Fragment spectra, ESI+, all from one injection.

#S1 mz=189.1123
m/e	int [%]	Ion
104.047	10
108.020	9
126.049	12
129.054	100	C6H9O3+ (C3H8O lost)
147.066	39	C6H11O4+ (C3H6 lost)
147.946	10
148.070	14
171.102	47	C9H15O3+ (H2O lost)
172.105	10
189.110	20	C9H17O4+ (precursor)
Which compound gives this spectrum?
C9H17O4+; most likely C9H16O4 as [M+H]+. No structure assigned. Confidence 0.92. RT 6.5 min.

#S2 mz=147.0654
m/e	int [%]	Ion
101.059	21	C5H9O2+ (CH2O2 lost)
111.043	25	C6H7O2+ (2 H2O lost)
112.958	16
122.015	21
128.947	21
129.054	100	C6H9O3+ (H2O lost)
133.961	15
147.065	25	C6H11O4+ (precursor)
What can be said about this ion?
C6H11O4+; most likely C6H10O4 as [M+H]+. No structure assigned. Class: Fatty Acyls. Confidence 0.95. RT 6.8 min.

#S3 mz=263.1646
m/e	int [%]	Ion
121.028	34	C7H5O2+
122.031	5
125.132	3
139.040	100	C7H7O3+
140.043	11
Annotation?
C16H23O3+; most likely C16H22O3 as [M+H]+. No structure assigned. Confidence 0.94. RT 7.5 min.
Structure candidates for C16H22O3 [M+H]+, most likely first: Homosalate, CC1CC(OC(=O)c2ccccc2O)CC(C)(C)C1, p=0.35; [(E)-non-6-enyl] 4-hydroxybenzoate, CCC=CCCCCCOC(=O)c1ccc(O)cc1, p=0.20; none of these, p=0.45

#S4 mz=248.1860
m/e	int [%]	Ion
101.059	30	C5H9O2+
107.968	15
111.044	39	C6H7O2+
129.054	90	C6H9O3+
160.983	15
171.101	100	C9H15O3+ (C3H11NO lost)
189.111	27	C9H17O4+ (C3H9N lost)
221.988	15
231.159	27	C12H23O4+ (NH3 lost)
232.075	57
Identity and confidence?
Composition C12H26NO4+; not identified further. Confidence 0.96. RT 8.2 min.
Structure candidates for C12H22O4 [M+NH4]+, most likely first: Diisopropyl adipate, CC(C)OC(=O)CCCCC(=O)OC(C)C, p=0.38; none of these, p=0.62

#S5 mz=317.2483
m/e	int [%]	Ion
105.069	10	C8H9+
121.100	54	C9H13+
123.117	58	C9H15+
135.115	15
149.133	62	C11H17+
181.122	21	C11H17O2+
257.226	100	C19H29+ (C2H4O2 lost)
258.231	16
285.220	18	C20H29O+ (CH4O lost)
317.248	86	C21H33O2+ (precursor)
What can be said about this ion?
Composition C21H33O2+; not identified further. Confidence 1.00. RT 8.3 min.

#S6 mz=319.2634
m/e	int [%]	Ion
107.084	12	C8H11+
123.117	13	C9H15+
125.135	14
149.136	11
175.148	11	C13H19+
177.165	12	C13H21+
203.183	11
236.919	10
259.243	73	C19H31+ (C2H4O2 lost)
319.264	100	C21H35O2+ (precursor)
Identity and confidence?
Composition C21H35O2+; not identified further. Confidence 0.97. RT 8.7 min.
Structure candidates for C21H34O2 [M+H]+, most likely first: COC(=O)C1(C)CCCC2(C)C3CCC(C(C)C)CC3=CCC12, p=0.20; CCC1(C)CCC2C(=CCC3C(C)(C(=O)OC)CCCC23C)C1, p=0.15; COC(=O)C1(C)CCC(C)C2C3CCC(C(C)C)CC3=CCC21, p=0.04; none of these, p=0.61

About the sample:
Source given for the study: Homo sapiens
MS platform: maXis
Material: personal beauty product
Method: UPLC-Q-TOF maXis positive mode
Title: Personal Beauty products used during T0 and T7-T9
